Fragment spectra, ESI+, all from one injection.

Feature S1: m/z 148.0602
**strong (> 40 %)** 84.0443 [C4H6NO+ (CH2O2 + H2O lost)]
**medium (10–40 %)** 102.0548 [C4H8NO2+ (CH2O2 lost)]	130.0497 [C5H8NO3+ (H2O lost)]
**weak (≤ 10 %)** 56.0496 [C3H6N+ (C2H4O4 lost)]	148.0602 [precursor]	84.0806
ID: C5H9NO4, seen as [M+H]+. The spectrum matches glutamic acid, C(CC(N)C(=O)O)C(=O)O (MSI level 2). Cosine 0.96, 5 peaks. Eluted at 65 s.

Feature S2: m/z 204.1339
**strong (> 40 %)** 204.1348 [precursor]	158.1286 [C7H16N3O+ (CH2O2 lost)]
**medium (10–40 %)** 85.0283 [C4H5O2+]	71.0490 [C4H7O+]	71.0602 [C3H7N2+]	57.0449 [C2H5N2+]	134.0810 [C5H12NO3+ (C3H6N2 lost)]	70.0651 [C4H8N+]	84.0806 [C5H10N+]
**weak (≤ 10 %)** 138.0548	84.0443 [C4H6NO+]	126.0548 [C6H8NO2+ (C2H10N2O lost)]	88.0868 [C3H10N3+]	60.0809 [C3H10N+]	144.0656 [C6H10NO3+ (C2H8N2 lost)]	88.0755 [C4H10NO+]	85.0646 [C5H9O+]	117.0547 [C5H9O3+ (C3H9N3 lost)]	98.0597 [C5H8NO+]	145.0495	116.0706 [C5H10NO2+ (C3H8N2O lost)]	99.0441 [C5H7O2+]
ID: Likely formula C8H17N3O3 ([M+H]+, ion C8H18N3O3+). Confidence 0.96. Eluted at 65 s.
Ranked candidates for C8H17N3O3 [M+H]+: CN=C(NC)NCCCC(O)C(=O)O (in silico), p=0.19; other, p=0.81

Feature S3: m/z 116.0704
**strong (> 40 %)** 70.0650 [C4H8N+ (CH2O2 lost)]
**medium (10–40 %)** 116.0704 [precursor]	71.0490 [C4H7O+ (CH3NO lost)]
**weak (≤ 10 %)** 99.0438 [C5H7O2+ (NH3 lost)]	85.0282 [C4H5O2+ (CH5N lost)]	99.1041	98.0962
ID: The ion is C5H10NO2+. May be an in-source fragment. Confidence 1.00. Eluted at 65 s.

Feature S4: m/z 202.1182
**strong (> 40 %)** 70.0650 [C4H8N+]	71.0603 [C3H7N2+]	202.1186 [precursor]
**medium (10–40 %)** 71.0491 [C4H7O+]	114.0661 [C4H8N3O+ (C4H8O2 lost)]	88.0756 [C4H10NO+]	114.0549 [C5H8NO2+ (C3H8N2O lost)]
**weak (≤ 10 %)** 158.1284 [C7H16N3O+ (CO2 lost)]	156.0653 [C7H10NO3+ (CH6N2 lost)]	128.0704 [C6H10NO2+ (C2H6N2O lost)]	88.0867 [C3H10N3+]	86.0598 [C4H8NO+]	84.0442 [C4H6NO+]	166.1228	84.0807 [C5H10N+]	170.0919 [C7H12N3O2+ (CH4O lost)]	142.0861 [C7H12NO2+ (CH4N2O lost)]	72.0805 [C4H10N+]	140.1177 [C7H14N3+ (CH2O3 lost)]	175.1192	156.1120	115.0390
ID: Likely formula C8H15N3O3 ([M+H]+, ion C8H16N3O3+). Confidence 0.86. Eluted at 66 s.
Ranked candidates for C8H15N3O3 [M+H]+: 2-Oxo-5-(3,3-dimethylguanidine-1-yl)pentanoic acid, CN(C)C(N)=NCCCC(=O)C(=O)O, p=0.42; 5-(3,3'-dimethylguanidino)-2-oxopentanoate, CN=C(NC)NCCCC(=O)C(=O)O, p=0.18; other, p=0.40

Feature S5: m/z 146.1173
**strong (> 40 %)** 100.1119 [C6H14N+ (CH2O2 lost)]	87.0439 [C4H7O2+ (C3H9N lost)]	86.0599 [C4H8NO+ (C3H8O lost)]
**medium (10–40 %)** 146.1172 [precursor]	60.0557	104.0704 [C4H10NO2+ (C3H6 lost)]	128.0815
**weak (≤ 10 %)** 111.0551	72.0807	69.0334	129.0655	84.0807	100.0756	60.0809 [C3H10N+ (C4H6O2 lost)]
ID: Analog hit: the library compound | CCCCCCNC(C)(C)C(=O)O | [M+H]+ | delta -42.0470 | -C3H6. 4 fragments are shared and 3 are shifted. Formula C7H15NO2, [M+H]+. The scaffold is a hypothesis. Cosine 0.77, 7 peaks. Eluted at 66 s.

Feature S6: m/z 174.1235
**strong (> 40 %)** 174.1236 [precursor]
**medium (10–40 %)** 87.0439 [C4H7O2+ (C3H9N3 lost)]	71.0603 [C3H7N2+]	114.0549 [C5H8NO2+ (C2H8N2 lost)]	86.0600 [C4H8NO+ (C3H8N2O lost)]
**weak (≤ 10 %)** 104.0705 [C4H10NO2+ (C3H6N2 lost)]	57.0449 [C2H5N2+]	128.0704 [C6H10NO2+ (CH6N2 lost)]	70.0651 [C4H8N+]	88.0869 [C3H10N3+ (C4H6O2 lost)]	100.0755 [C5H10NO+ (C2H6N2O lost)]	82.0649 [C5H8N+ (C2H8N2O2 lost)]	128.1069	69.0334 [C4H5O+]	125.0708 [C6H9N2O+ (CH7NO lost)]	110.0963	156.0655	143.0813	55.0544	68.0494	101.0596
ID: Likely formula C7H15N3O2 ([M+H]+, ion C7H16N3O2+). Confidence 0.94. Eluted at 67 s.
Ranked candidates for C7H15N3O2 [M+H]+: CN=C(NC)NCCCC(=O)O (in silico), p=0.21; other, p=0.79

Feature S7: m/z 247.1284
**strong (> 40 %)** 86.0963 [C5H12N+]
**medium (10–40 %)** 72.0807 [C4H10N+]	84.0443 [C4H6NO+]	183.1127 [C9H15N2O2+ (CH2O2 + H2O lost)]	229.1177 [C10H17N2O4+ (H2O lost)]	118.0861 [C5H12NO2+]
**weak (≤ 10 %)** 247.1277 [precursor]	228.1337	83.0602 [C4H7N2+]	84.0806 [C5H10N+]	82.0650	229.1377	102.0548
ID: Likely formula C10H18N2O5 ([M+H]+, ion C10H19N2O5+). Confidence 0.98. Eluted at 67 s.
Ranked candidates for C10H18N2O5 [M+H]+: Ile-Asp, CCC(C)C(N)C(=O)NC(CC(=O)O)C(=O)O, p=0.14; Leu-Asp, CC(C)CC(N)C(=O)NC(CC(=O)O)C(=O)O, p=0.12; Asp-Ile, CCC(C)C(NC(=O)C(N)CC(=O)O)C(=O)O, p=0.03; other, p=0.71

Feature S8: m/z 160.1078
**strong (> 40 %)** 101.0596 [C5H9O2+ (CH5N3 lost)]	160.1080 [precursor]
**medium (10–40 %)** 60.0809 [C3H10N+]	142.0861	55.0544 [C4H7+]	98.0599 [C5H8NO+ (CH6N2O lost)]	100.0755 [C5H10NO+ (CH4N2O lost)]	59.0493 [C3H7O+]	83.0490 [C5H7O+ (CH7N3O lost)]	86.0598 [C4H8NO+ (C2H6N2O lost)]	113.9635
**weak (≤ 10 %)** 118.0862 [C5H12NO2+ (CH2N2 lost)]	131.9742	60.0558	114.0549 [C5H8NO2+ (CH6N2 lost)]	70.0651 [C4H8N+ (C2H6N2O2 lost)]	104.0704 [C4H10NO2+ (C2H4N2 lost)]	124.0755	58.0653 [C3H8N+]	87.0439 [C4H7O2+ (C2H7N3 lost)]	72.9369	69.0335 [C4H5O+ (C2H9N3O lost)]
ID: Likely formula C6H13N3O2 ([M+H]+, ion C6H14N3O2+). Confidence 0.97. Eluted at 69 s.
Ranked candidates for C6H13N3O2 [M+H]+: delta-guanidinovaleric acid, N=C(N)NCCCCC(=O)O, p=0.38; other, p=0.62

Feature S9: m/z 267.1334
**strong (> 40 %)** 267.1331 [precursor]	84.0806 [C5H10N+]
**medium (10–40 %)** 130.0861 [C6H12NO2+]	96.0442 [C5H6NO+]	126.0912 [C7H12NO+]
**weak (≤ 10 %)** 150.0546 [C8H8NO2+]	86.0962 [C5H12N+]	85.0646 [C5H9O+]	60.0445 [C2H6NO+]	67.0542 [C5H7+]	172.0966 [C8H14NO3+ (C5H5NO lost)]	102.0911 [C5H12NO+]	74.0234	110.0964	154.0857	120.0445	69.0698	225.1229
ID: Likely formula C13H18N2O4 ([M+H]+, ion C13H19N2O4+). Confidence 0.72. Eluted at 70 s.
Ranked candidates for C13H18N2O4 [M+H]+: CC(=O)NC(CCCCn1ccc(=O)cc1)C(=O)O (in silico), p=0.12; CC(=O)NC(CCCC[n+]1cccc(O)c1)C(=O)[O-] (in silico), p=0.03; other, p=0.85

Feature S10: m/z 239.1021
**strong (> 40 %)** 136.0755 [C8H10NO+ tyrosine immonium]	182.0809 [C9H12NO3+ (C2H3NO lost)]
**medium (10–40 %)** 165.0543 [C9H9O3+ from *C(Cc1ccc(O)cc1)C(=O)O]	193.0969 [C10H13N2O2+ (CH2O2 lost)]	123.0439 [C7H7O2+]	119.0490 [C8H7O+]	86.0962	179.0560
**weak (≤ 10 %)** 224.0899	147.0439 [C9H7O2+ (C2H8N2O2 lost)]	95.0489
ID: Putatively Gly-Tyr (C11H14N2O4, [M+H]+): NCC(O)=NC(Cc1ccc(O)cc1)C(=O)O. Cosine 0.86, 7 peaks. Eluted at 71 s.

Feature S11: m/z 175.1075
**strong (> 40 %)** 72.0807 [C4H10N+]
**medium (10–40 %)** 118.0861 [C5H12NO2+ (C2H3NO lost)]	129.1020 [C6H13N2O+ (CH2O2 lost)]	70.0651 [C4H8N+]	112.0755
**weak (≤ 10 %)** 55.0544 [C4H7+]	116.0705 [C5H10NO2+ (C2H5NO lost)]	86.0963 [C5H12N+ (C2H3NO3 lost)]	175.1063 [precursor]	114.0549 [C5H8NO2+ (C2H7NO lost)]
ID: Formula C7H14N2O3, ion [M+H]+. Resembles Gly-Val (CC(C)C(NC(=O)CN)C(=O)O) but not peak for peak; possibly an isomer. Eluted at 72 s.

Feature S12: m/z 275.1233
**strong (> 40 %)** 70.0651 [C4H8N+]	112.0756 [C6H10NO+]
**medium (10–40 %)** 197.0918 [C9H13N2O3+ (C2H6O3 lost)]
**weak (≤ 10 %)** 257.1122 [C11H17N2O5+ (H2O lost)]	175.1073 [C7H15N2O3+]	101.0232 [C4H5O3+]	84.0806 [C5H10N+]	115.0865 [C5H11N2O+]	72.0808 [C4H10N+]	215.1021 [C9H15N2O4+ (C2H4O2 lost)]	163.0389 [C9H7O3+]	229.0707	157.0493	139.0385
ID: Likely formula C11H18N2O6 ([M+H]+, ion C11H19N2O6+). Confidence 0.99. Eluted at 74 s.
Ranked candidates for C11H18N2O6 [M+H]+: CC(=O)NCCCC(NC(=O)CCC(=O)O)C(=O)O (in silico), p=0.19; CC(=O)NC(CCCNC(=O)CCC(=O)O)C(=O)O (in silico), p=0.05; other, p=0.76

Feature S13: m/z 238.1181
**strong (> 40 %)** 123.0551 [C6H7N2O+]
**medium (10–40 %)** 81.0446 [C4H5N2+]	238.1196 [precursor]	95.0602 [C5H7N2+]	116.0704 [C5H10NO2+]
**weak (≤ 10 %)** 70.0651 [C4H8N+]	141.0656 [C6H9N2O2+ (C5H7NO lost)]	192.0878
ID: Likely formula C11H15N3O3 ([M+H]+, ion C11H16N3O3+). Confidence 0.99. Eluted at 75 s.
Ranked candidates for C11H15N3O3 [M+H]+: O=C(O)C1CCCN1C(=O)CCc1c[nH]cn1 (in silico), p=0.21; other, p=0.79

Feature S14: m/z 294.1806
**strong (> 40 %)** 84.0806 [C5H10N+]
**medium (10–40 %)** 294.1809 [precursor]	129.1020 [C6H13N2O+]	276.1434
**weak (≤ 10 %)** 120.0806 [C8H10N+]	230.1380	277.1540 [C15H21N2O3+ (NH3 lost)]	86.0963 [C5H12N+]	147.1127 [C6H15N2O2+]	88.0391	258.1323	101.1072	56.0496	132.1016
ID: Likely formula C15H23N3O3 ([M+H]+, ion C15H24N3O3+). Likely class: Carboxylic acids and derivatives. Confidence 0.97. Eluted at 76 s.
Ranked candidates for C15H23N3O3 [M+H]+: Lysylphenylalanine, NCCCCC(N)C(=O)NC(Cc1ccccc1)C(=O)O, p=0.47; phenylalanyllysine, NCCCCC(NC(=O)C(N)Cc1ccccc1)C(=O)O, p=0.11; other, p=0.42

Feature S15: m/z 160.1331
**strong (> 40 %)** 114.1276 [C7H16N+ (CH2O2 lost)]	160.1329 [precursor]
**medium (10–40 %)** 113.9635	131.9740	101.0596 [C5H9O2+ (C3H9N lost)]	142.0861
**weak (≤ 10 %)** 98.0599 [C5H8NO+ (C3H10O lost)]	56.9424	72.9370	100.0755 [C5H10NO+ (C3H8O lost)]	69.0698 [C5H9+ (C3H9NO2 lost)]	58.0653 [C3H8N+]	60.0809 [C3H10N+]	90.9475	55.0545	114.0547
ID: The ion is C8H18NO2+. Likely class: Carboxylic acids and derivatives. Confidence 1.00. Eluted at 84 s.

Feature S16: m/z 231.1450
**strong (> 40 %)** 126.0913 [C7H12NO+]	84.0807 [C5H10N+]	114.0661 [C4H8N3O+]
**medium (10–40 %)** 231.1444 [precursor]
**weak (≤ 10 %)** 189.1232 [C8H17N2O3+ (CH2N2 lost)]	213.1231	118.0861	129.1022
ID: Likely formula C9H18N4O3 ([M+H]+, ion C9H19N4O3+). Confidence 0.99. Eluted at 88 s.
Ranked candidates for C9H18N4O3 [M+H]+: CC(C)C(NC(=O)CN(C)C(=N)N)C(=O)O, p=0.11; 2-acetamido-6-(diaminomethylideneamino)hexanoic acid, CC(=O)NC(CCCCN=C(N)N)C(=O)O, p=0.07; CC(NC(=N)N)C(=O)NC(C(=O)O)C(C)C (in silico), p=0.03; other, p=0.79

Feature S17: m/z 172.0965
**strong (> 40 %)** 172.0965 [precursor]	60.0445 [C2H6NO+]	69.0698 [C5H9+]	74.0236 [C2H4NO2+ (C6H10O lost)]	130.0861 [C6H12NO2+ (C2H2O lost)]	84.0807 [C5H10N+ (C3H4O3 lost)]	76.0392 [C2H6NO2+ (C6H8O lost)]	126.0914 [C7H12NO+ (CH2O2 lost)]
**medium (10–40 %)** 113.0596 [C6H9O2+ (C2H5NO lost)]	148.9769	154.0860 [C8H12NO2+ (H2O lost)]	72.0445 [C3H6NO+]	95.0490 [C6H7O+ (C2H7NO2 lost)]	67.0542 [C5H7+]	89.9398	89.0707	72.0808 [C4H10N+]	84.0443 [C4H6NO+ (C4H8O2 lost)]	70.0650 [C4H8N+]	125.9607
**weak (≤ 10 %)** 107.9503	97.0648 [C6H9O+ (C2H5NO2 lost)]
ID: The ion is C8H14NO3+. Likely class: Carboxylic acids and derivatives. Confidence 1.00. Eluted at 90 s.

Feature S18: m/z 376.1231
**strong (> 40 %)** 165.0545 [C9H9O3+]	183.0650 [C9H11O4+]	137.0596 [C8H9O2+]
**medium (10–40 %)** 86.0963	84.0443	123.0440 [C7H7O2+]	72.0806	84.0806
**weak (≤ 10 %)** 229.1177	201.1230	85.0282 [C4H5O2+]	102.0546	130.0497	200.1393	376.1222 [precursor]	118.0861	70.0651	147.0758	155.1174	129.1022	150.0547 [C8H8NO2+]	141.0181 [C6H5O4+]
ID: The ion is C15H22NO10+. Likely class: Organooxygen compounds. Confidence 1.00. Eluted at 91 s.

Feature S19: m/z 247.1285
**strong (> 40 %)** 72.0807 [C4H10N+]	84.0443 [C4H6NO+]	118.0861 [C5H12NO2+]
**medium (10–40 %)** 86.0962 [C5H12N+]	247.1291 [precursor]	184.0965 [C9H14NO3+ (CH5NO2 lost)]	229.1177 [C10H17N2O4+ (H2O lost)]	212.0914 [C10H14NO4+ (H2O + NH3 lost)]	141.1019 [C7H13N2O+]	69.0697 [C5H9+]	87.0551 [C3H7N2O+]	130.0498 [C5H8NO3+]
**weak (≤ 10 %)** 116.0705 [C5H10NO2+]	183.1124 [C9H15N2O2+ (CH2O2 + H2O lost)]	70.0650 [C4H8N+]	56.0496 [C3H6N+]	166.0857 [C9H12NO2+ (CH7NO3 lost)]	55.0544 [C4H7+]	187.1077 [C8H15N2O3+ (C2H4O2 lost)]	110.0233 [C5H4NO2+]	230.1013 [C10H16NO5+ (NH3 lost)]	230.1215
ID: The ion is C10H19N2O5+. Likely class: Carboxylic acids and derivatives. Confidence 1.00. Eluted at 98 s.

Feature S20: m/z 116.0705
**strong (> 40 %)** 70.0651 [C4H8N+ (CH2O2 lost)]
**medium (10–40 %)** 116.0705 [precursor]	71.0491 [C4H7O+ (CH3NO lost)]	99.0440 [C5H7O2+ (NH3 lost)]
ID: The ion is C5H10NO2+. May be an in-source fragment. Confidence 1.00. Eluted at 99 s.

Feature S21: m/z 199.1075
**strong (> 40 %)** 199.1075 [precursor]	140.0705 [C7H10NO2+ (C2H5NO lost)]	163.0863 [C9H11N2O+ (2 H2O lost)]	74.0963 [C4H12N+]	181.0969 [C9H13N2O2+ (H2O lost)]	135.0916 [C8H11N2+ (CH2O2 + H2O lost)]	121.0759 [C7H9N2+ (C2H6O3 lost)]	70.0651 [C4H8N+]
**medium (10–40 %)** 112.0756 [C6H10NO+ (C3H5NO2 lost)]	72.0807 [C4H10N+]	157.0974 [C7H13N2O2+ (C2H2O lost)]	100.0756 [C5H10NO+ (C4H5NO2 lost)]	125.0708 [C6H9N2O+ (C3H6O2 lost)]	109.0759 [C6H9N2+ (C3H6O3 lost)]	137.0710 [C7H9N2O+ (C2H6O2 lost)]	84.0805 [C5H10N+]	182.0449	139.0864 [C7H11N2O+ (C2H4O2 lost)]	124.0758 [C7H10NO+ (C2H5NO2 lost)]	125.0791	71.0686	55.0180 [C3H3O+]
ID: The ion is C9H15N2O3+. Confidence 0.99. Eluted at 103 s.
Ranked candidates for C9H14N2O3 [M+H]+: CC(=O)NCCCN1C(=O)CCC1=O (in silico), p=0.11; other, p=0.89

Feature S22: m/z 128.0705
**strong (> 40 %)** 128.0705 [precursor]	100.0755 [C5H10NO+ (CO lost)]	82.0650 [C5H8N+ (CH2O2 lost)]
**medium (10–40 %)** 72.0443 [C3H6NO+ (C3H4O lost)]	86.0600 [C4H8NO+ (C2H2O lost)]
**weak (≤ 10 %)** 71.0490 [C4H7O+ (C2H3NO lost)]	55.0544 [C4H7+ (C2H3NO2 lost)]	72.0808 [C4H10N+ (C2O2 lost)]	86.0963	110.0599 [C6H8NO+ (H2O lost)]	84.0443 [C4H6NO+ (C2H4O lost)]	111.0434	100.0390	55.9344
ID: The ion is C6H10NO2+. Confidence 1.00. Eluted at 110 s.

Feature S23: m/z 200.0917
**strong (> 40 %)** 140.0704 [C7H10NO2+ (C2H4O2 lost)]	146.9613	200.0917 [precursor]	165.0544 [C9H9O3+ (H2O + NH3 lost)]	86.0964 [C5H12N+]	128.9506	55.9346	136.0757 [C8H10NO+ (CH2O2 + H2O lost)]	182.0814 [C9H12NO3+ (H2O lost)]	137.0597 [C8H9O2+ (CH5NO2 lost)]	154.0861 [C8H12NO2+ (CH2O2 lost)]
**medium (10–40 %)** 122.0600 [C7H8NO+ (C2H6O3 lost)]	176.9717	153.9558	74.0964	158.9612	135.9455	108.0807 [C7H10N+ (C2H4O4 lost)]	123.0439 [C7H7O2+ (C2H7NO2 lost)]	138.0913 [C8H12NO+ (CH2O3 lost)]	114.9713	112.0754 [C6H10NO+ (C3H4O3 lost)]
ID: The ion is C9H14NO4+. Confidence 0.97. Eluted at 114 s.

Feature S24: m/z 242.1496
**strong (> 40 %)** 83.0602 [C4H7N2+]	242.1496 [precursor]
**medium (10–40 %)** 162.0548	196.1445 [C10H18N3O+ (CH2O2 lost)]
**weak (≤ 10 %)** 56.0496 [C3H6N+]	86.0962	210.0872
ID: The ion is C11H20N3O3+. Confidence 0.99. Eluted at 119 s.

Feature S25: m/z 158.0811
**strong (> 40 %)** 98.0599 [C5H8NO+ (C2H4O2 lost)]	70.0650 [C4H8N+ (C3H4O3 lost)]	140.0704 [C7H10NO2+ (H2O lost)]
**medium (10–40 %)** 112.0755 [C6H10NO+ (CH2O2 lost)]	113.0292	158.0810 [precursor]	116.0704 [C5H10NO2+ (C2H2O lost)]
**weak (≤ 10 %)** 112.0214	112.1116	111.9681
ID: Likely formula C7H11NO3 ([M+H]+, ion C7H12NO3+). Confidence 0.75. Eluted at 121 s.

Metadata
Organism: Mus musculus
Instrument: Q Exactive
Genotype: heterozygous Baat knockout
Extract: 70% methanol
Material: feces
Dataset: BAAT knockout mouse metabolome
Accession: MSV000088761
